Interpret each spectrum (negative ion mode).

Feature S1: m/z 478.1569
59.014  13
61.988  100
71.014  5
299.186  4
Formula only (level 4): ion C19H28NO13-; adduct uncertain. CE 27.5.
Fragment ions: 59.014: C2H3O2-; 71.014: C3H3O2-

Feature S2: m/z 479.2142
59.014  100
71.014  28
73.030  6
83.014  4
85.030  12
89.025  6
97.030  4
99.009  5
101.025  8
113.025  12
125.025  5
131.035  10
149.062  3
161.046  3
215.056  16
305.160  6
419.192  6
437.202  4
Ion formula C21H35O12-; adduct and structure open. CE 27.5.
Fragment ions: 59.014: C2H3O2-; 71.014: C3H3O2-; 73.030: C3H5O2-; 85.030: C4H5O2-; 89.025: C3H5O3-; 99.009: C4H3O3-; 101.025: C4H5O3-; 113.025: C5H5O3-; 125.025: C6H5O3-; 131.035: C5H7O4-; 215.056: C9H11O6-; 305.160: C14H25O7- (C7H10O5 lost); 419.192: C19H31O10- (C2H4O2 lost)

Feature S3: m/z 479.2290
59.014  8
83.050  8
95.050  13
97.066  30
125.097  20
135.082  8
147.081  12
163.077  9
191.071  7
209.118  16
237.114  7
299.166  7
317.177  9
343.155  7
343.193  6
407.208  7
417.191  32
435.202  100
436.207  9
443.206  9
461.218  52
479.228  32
C25H35O9-; most likely C25H36O9 as [M-H]-. No structure assigned. CE 27.5.
Fragment ions: 59.014: C2H3O2-; 83.050: C5H7O-; 95.050: C6H7O-; 97.066: C6H9O-; 125.097: C8H13O-; 135.082: C9H11O-; 147.081: C10H11O-; 163.077: C10H11O2-; 191.071: C11H11O3-; 209.118: C12H17O3-; 237.114: C13H17O4-; 299.166: C19H23O3- (C6H12O6 lost); 317.177: C19H25O4- (C6H10O5 lost); 343.155: C20H23O5- (C5H12O4 lost); 343.193: C21H27O4- (C4H8O5 lost); 407.208: C22H31O7- (C3H4O2 lost); 435.202: C23H31O8- (C2H4O lost); 461.218: C25H33O8- (H2O lost); 479.228: C25H35O9- (precursor)

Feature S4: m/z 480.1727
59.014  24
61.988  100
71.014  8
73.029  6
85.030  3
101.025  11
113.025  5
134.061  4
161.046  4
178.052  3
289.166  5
Precursor ion composition C19H30NO13-; no structure assigned. CE 27.5.
Fragment ions: 59.014: C2H3O2-; 71.014: C3H3O2-; 73.029: C3H5O2-; 101.025: C4H5O3-; 113.025: C5H5O3-; 134.061: C8H8NO-; 161.046: C6H9O5-; 289.166: C14H25O6- (C5H5NO7 lost)

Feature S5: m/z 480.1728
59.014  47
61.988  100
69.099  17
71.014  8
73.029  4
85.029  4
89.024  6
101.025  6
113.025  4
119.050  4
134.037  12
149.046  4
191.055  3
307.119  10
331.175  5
Precursor ion composition C19H30NO13-; no structure assigned. CE 27.5.
Fragment ions: 59.014: C2H3O2-; 71.014: C3H3O2-; 89.024: C3H5O3-; 101.025: C4H5O3-; 134.037: C8H6O2-•; 307.119: C16H19O6- (C3H11NO7 lost)

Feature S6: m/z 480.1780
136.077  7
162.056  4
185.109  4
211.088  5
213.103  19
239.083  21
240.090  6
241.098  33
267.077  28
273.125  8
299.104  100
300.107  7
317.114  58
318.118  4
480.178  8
C25H26N3O7-; most likely C25H27N3O7 as [M-H]-. No structure assigned. CE 27.5.
Fragment ions: 136.077: C8H10NO-; 185.109: C12H13N2-; 211.088: C13H11N2O-; 213.103: C13H13N2O-; 239.083: C14H11N2O2-; 241.098: C14H13N2O2-; 267.077: C15H11N2O3-; 273.125: C15H17N2O3-; 299.104: C16H15N2O4- (C9H11NO3 lost); 317.114: C16H17N2O5- (C9H9NO2 lost); 480.178: C25H26N3O7- (precursor)

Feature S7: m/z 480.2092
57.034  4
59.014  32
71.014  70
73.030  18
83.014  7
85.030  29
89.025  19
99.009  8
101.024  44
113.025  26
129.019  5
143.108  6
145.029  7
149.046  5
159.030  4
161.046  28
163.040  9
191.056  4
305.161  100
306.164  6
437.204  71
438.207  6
Best ion formula, uncertain: C20H34NO12-. CE 27.5.
Fragment ions: 57.034: C3H5O-; 59.014: C2H3O2-; 71.014: C3H3O2-; 73.030: C3H5O2-; 83.014: C4H3O2-; 85.030: C4H5O2-; 89.025: C3H5O3-; 99.009: C4H3O3-; 101.024: C4H5O3-; 113.025: C5H5O3-; 129.019: C5H5O4-; 143.108: C8H15O2-; 145.029: C9H5O2-; 149.046: C5H9O5-; 159.030: C6H7O5-; 161.046: C6H9O5-; 163.040: C9H7O3-; 191.056: C7H11O6-; 305.161: C14H25O7- (C6H9NO5 lost); 437.204: C19H33O11- (HNCO lost)

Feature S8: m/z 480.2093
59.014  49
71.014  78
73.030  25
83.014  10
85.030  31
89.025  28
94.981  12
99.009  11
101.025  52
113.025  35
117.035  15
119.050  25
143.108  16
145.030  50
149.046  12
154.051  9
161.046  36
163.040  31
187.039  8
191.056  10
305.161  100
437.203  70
Best ion formula, uncertain: C20H34NO12-. CE 27.5.
Fragment ions: 59.014: C2H3O2-; 71.014: C3H3O2-; 73.030: C3H5O2-; 83.014: C4H3O2-; 85.030: C4H5O2-; 89.025: C3H5O3-; 99.009: C4H3O3-; 101.025: C4H5O3-; 113.025: C5H5O3-; 117.035: C8H5O-; 119.050: C8H7O-; 143.108: C8H15O2-; 145.030: C9H5O2-; 149.046: C5H9O5-; 154.051: C7H8NO3-; 161.046: C6H9O5-; 163.040: C9H7O3-; 191.056: C7H11O6-; 305.161: C14H25O7- (C6H9NO5 lost); 437.203: C19H33O11- (HNCO lost)

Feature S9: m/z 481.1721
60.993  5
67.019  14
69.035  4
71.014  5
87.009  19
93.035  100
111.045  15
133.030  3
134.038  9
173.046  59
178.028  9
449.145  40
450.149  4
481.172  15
C23H29O11-; most likely C23H30O11 as [M-H]-. No structure assigned. Likely class: Organooxygen compounds. CE 27.5.
Fragment ions: 60.993: CHO3-; 67.019: C4H3O-; 69.035: C4H5O-; 71.014: C3H3O2-; 87.009: C3H3O3-; 93.035: C6H5O-; 111.045: C6H7O2-; 173.046: C7H9O5-; 449.145: C22H25O10- (CH4O lost); 481.172: C23H29O11- (precursor)

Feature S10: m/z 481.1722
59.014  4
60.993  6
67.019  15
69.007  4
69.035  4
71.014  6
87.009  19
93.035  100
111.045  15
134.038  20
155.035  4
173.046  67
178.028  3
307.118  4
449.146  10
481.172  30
C23H29O11-; most likely C23H30O11 as [M-H]-. No structure assigned. Likely class: Organooxygen compounds. CE 27.5.
Fragment ions: 60.993: CHO3-; 67.019: C4H3O-; 69.035: C4H5O-; 71.014: C3H3O2-; 87.009: C3H3O3-; 93.035: C6H5O-; 111.045: C6H7O2-; 134.038: C8H6O2-•; 173.046: C7H9O5-; 449.146: C22H25O10- (CH4O lost); 481.172: C23H29O11- (precursor)

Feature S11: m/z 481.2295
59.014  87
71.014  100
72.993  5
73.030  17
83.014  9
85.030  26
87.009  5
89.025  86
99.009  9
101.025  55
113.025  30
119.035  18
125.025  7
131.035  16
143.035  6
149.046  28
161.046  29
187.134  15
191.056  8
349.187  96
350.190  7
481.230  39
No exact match. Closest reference: a known compound, CC12CCC(C(OC3OC(COC4OCC(O)(CO)C4O)C(O)C(O)C3O)C1)C(C)(C)O2 ([M+HCOO]- 509.2240), shifted by -27.9949 (-CO). Ion C21H37O12-, neutral C20H36O10. The formula is firmer than the structure. CE 27.5.
Fragment ions: 59.014: C2H3O2-; 71.014: C3H3O2-; 72.993: C2HO3-; 73.030: C3H5O2-; 83.014: C4H3O2-; 85.030: C4H5O2-; 87.009: C3H3O3-; 89.025: C3H5O3-; 99.009: C4H3O3-; 101.025: C4H5O3-; 113.025: C5H5O3-; 119.035: C4H7O4-; 125.025: C6H5O3-; 131.035: C5H7O4-; 143.035: C6H7O4-; 161.046: C6H9O5-; 191.056: C7H11O6-; 481.230: C21H37O12- (precursor)

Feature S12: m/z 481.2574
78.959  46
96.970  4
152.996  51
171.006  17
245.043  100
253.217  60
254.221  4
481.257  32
Level 3: LPG 16:1 | C22H43O9P | [M-H]-. CE 27.5.
Fragment ions: 78.959: O3P-; 152.996: C3H6O5P-; 171.006: C3H8O6P-; 245.043: C6H14O8P-; 253.217: C16H29O2-; 481.257: C22H42O9P- (precursor)

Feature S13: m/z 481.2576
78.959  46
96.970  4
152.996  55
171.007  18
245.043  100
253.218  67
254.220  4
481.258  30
Level 3: LPG 16:1 | C22H43O9P | [M-H]-. CE 27.5.
Fragment ions: 78.959: O3P-; 152.996: C3H6O5P-; 171.007: C3H8O6P-; 245.043: C6H14O8P-; 253.218: C16H29O2-; 481.258: C22H42O9P- (precursor)

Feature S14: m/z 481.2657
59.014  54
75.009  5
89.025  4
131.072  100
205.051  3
Best ion formula, uncertain: C22H41O11-. CE 27.5.
Fragment ions: 59.014: C2H3O2-; 75.009: C2H3O3-; 131.072: C6H11O3-

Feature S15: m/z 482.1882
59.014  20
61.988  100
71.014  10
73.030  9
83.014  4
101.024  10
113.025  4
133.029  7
Level 4: C19H32NO13-. CE 27.5.
Fragment ions: 59.014: C2H3O2-; 71.014: C3H3O2-; 73.030: C3H5O2-; 101.024: C4H5O3-; 113.025: C5H5O3-; 133.029: C8H5O2-

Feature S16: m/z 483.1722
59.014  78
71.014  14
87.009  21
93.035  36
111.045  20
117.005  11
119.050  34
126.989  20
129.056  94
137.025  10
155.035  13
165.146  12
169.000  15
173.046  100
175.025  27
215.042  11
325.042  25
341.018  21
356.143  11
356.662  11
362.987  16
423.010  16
Best ion formula, uncertain: C19H31O14-. CE 27.5.
Fragment ions: 59.014: C2H3O2-; 71.014: C3H3O2-; 87.009: C3H3O3-; 93.035: C6H5O-; 111.045: C6H7O2-; 119.050: C8H7O-; 126.989: CH3O7-; 129.056: C6H9O3-; 137.025: C7H5O3-; 155.035: C7H7O4-; 169.000: C3H5O8-; 173.046: C7H9O5-; 175.025: C6H7O6-; 215.042: C5H11O9-; 325.042: C10H13O12- (C9H18O2 lost)

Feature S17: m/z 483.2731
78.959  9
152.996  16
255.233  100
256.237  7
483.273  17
[M-H]- of LPG 16:0, C22H45O9P (rule-based lipid annotation). CE 27.5.
Fragment ions: 78.959: O3P-; 152.996: C3H6O5P-; 255.233: C16H31O2-; 483.273: C22H44O9P- (precursor)

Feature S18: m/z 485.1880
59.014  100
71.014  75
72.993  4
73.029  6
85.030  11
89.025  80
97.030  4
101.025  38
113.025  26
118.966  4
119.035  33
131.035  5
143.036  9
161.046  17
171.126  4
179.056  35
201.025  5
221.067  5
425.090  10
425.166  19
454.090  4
C19H33O14-; most likely C17H30O12 as [M+CH3COO]-. No structure assigned. CE 27.5.
Fragment ions: 59.014: C2H3O2-; 71.014: C3H3O2-; 72.993: C2HO3-; 73.029: C3H5O2-; 85.030: C4H5O2-; 89.025: C3H5O3-; 101.025: C4H5O3-; 113.025: C5H5O3-; 119.035: C4H7O4-; 131.035: C5H7O4-; 143.036: C6H7O4-; 161.046: C6H9O5-; 179.056: C6H11O6-; 201.025: C4H9O9-; 221.067: C8H13O7-; 425.166: C17H29O12- (C2H4O2 lost)

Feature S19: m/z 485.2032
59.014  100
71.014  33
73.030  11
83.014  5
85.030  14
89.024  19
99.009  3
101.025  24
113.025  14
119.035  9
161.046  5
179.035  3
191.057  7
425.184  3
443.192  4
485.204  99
C23H33O11-; most likely C23H34O11 as [M-H]-. No structure assigned. CE 27.5.
Fragment ions: 59.014: C2H3O2-; 71.014: C3H3O2-; 73.030: C3H5O2-; 83.014: C4H3O2-; 85.030: C4H5O2-; 89.024: C3H5O3-; 101.025: C4H5O3-; 113.025: C5H5O3-; 119.035: C4H7O4-; 161.046: C6H9O5-; 191.057: C7H11O6-; 485.204: C23H33O11- (precursor)

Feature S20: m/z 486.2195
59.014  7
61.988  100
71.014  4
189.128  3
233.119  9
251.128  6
Formula only (level 4): ion C19H36NO13-; adduct uncertain. CE 27.5.
Fragment ions: 59.014: C2H3O2-; 233.119: C14H17O3-

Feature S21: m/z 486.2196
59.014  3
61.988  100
Precursor ion composition C19H36NO13-; no structure assigned. CE 27.5.

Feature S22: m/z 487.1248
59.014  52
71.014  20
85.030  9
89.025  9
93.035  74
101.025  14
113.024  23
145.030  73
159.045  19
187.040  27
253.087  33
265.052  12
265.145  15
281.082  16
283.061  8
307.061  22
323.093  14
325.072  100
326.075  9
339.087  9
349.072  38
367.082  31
C24H23O11-; most likely C24H24O11 as [M-H]-. No structure assigned. CE 27.5.
Fragment ions: 59.014: C2H3O2-; 71.014: C3H3O2-; 85.030: C4H5O2-; 89.025: C3H5O3-; 93.035: C6H5O-; 101.025: C4H5O3-; 113.024: C5H5O3-; 145.030: C9H5O2-; 159.045: C10H7O2-; 187.040: C11H7O3-; 253.087: C16H13O3-; 265.052: C16H9O4-; 283.061: C16H11O5-; 307.061: C18H11O5- (C6H12O6 lost); 323.093: C19H15O5- (C5H8O6 lost); 325.072: C18H13O6- (C6H10O5 lost); 339.087: C19H15O6- (C5H8O5 lost); 349.072: C20H13O6- (C4H10O5 lost); 367.082: C20H15O7- (C4H8O4 lost)

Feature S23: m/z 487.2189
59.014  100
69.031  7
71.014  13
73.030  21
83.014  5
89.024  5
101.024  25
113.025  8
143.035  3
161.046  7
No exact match. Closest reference: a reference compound, CC(C=CC1(O)C2(C)COC1(C)CC(OC1OC(CO)C(O)C(O)C1O)C2)=CC(=O)O ([M-H]- 443.1923), shifted by +44.0262 (+C2H4O). That gives C23H36O11 ([M-H]-). The formula is firmer than the structure. CE 27.5.
Fragment ions: 59.014: C2H3O2-; 71.014: C3H3O2-; 73.030: C3H5O2-; 83.014: C4H3O2-; 89.024: C3H5O3-; 101.024: C4H5O3-; 113.025: C5H5O3-; 143.035: C6H7O4-; 161.046: C6H9O5-

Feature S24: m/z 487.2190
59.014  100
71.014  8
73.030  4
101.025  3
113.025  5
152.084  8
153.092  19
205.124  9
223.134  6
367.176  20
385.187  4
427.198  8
Ion formula C23H35O11-; adduct and structure open. CE 27.5.
Fragment ions: 59.014: C2H3O2-; 71.014: C3H3O2-; 113.025: C5H5O3-; 153.092: C9H13O2-; 205.124: C13H17O2-; 223.134: C13H19O3-; 367.176: C19H27O7- (C4H8O4 lost); 385.187: C19H29O8- (C4H6O3 lost); 427.198: C21H31O9- (C2H4O2 lost)

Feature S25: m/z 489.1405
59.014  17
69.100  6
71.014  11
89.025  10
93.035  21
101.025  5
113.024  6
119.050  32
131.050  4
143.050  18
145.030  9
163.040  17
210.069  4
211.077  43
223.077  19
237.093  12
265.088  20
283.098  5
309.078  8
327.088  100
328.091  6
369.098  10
C24H25O11-; most likely C24H26O11 as [M-H]-. No structure assigned. CE 27.5.
Fragment ions: 59.014: C2H3O2-; 71.014: C3H3O2-; 89.025: C3H5O3-; 93.035: C6H5O-; 101.025: C4H5O3-; 113.024: C5H5O3-; 119.050: C8H7O-; 131.050: C9H7O-; 143.050: C10H7O-; 145.030: C9H5O2-; 163.040: C9H7O3-; 211.077: C14H11O2-; 223.077: C15H11O2-; 237.093: C16H13O2-; 265.088: C17H13O3-; 283.098: C17H15O4-; 309.078: C18H13O5- (C6H12O6 lost); 327.088: C18H15O6- (C6H10O5 lost); 369.098: C20H17O7- (C4H8O4 lost)

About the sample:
Study organism: Lygodium japonicum
MS platform: Q Exactive
Study: Reference metabolome of Lygodium japonicum, several tissues, redundant spectra removed
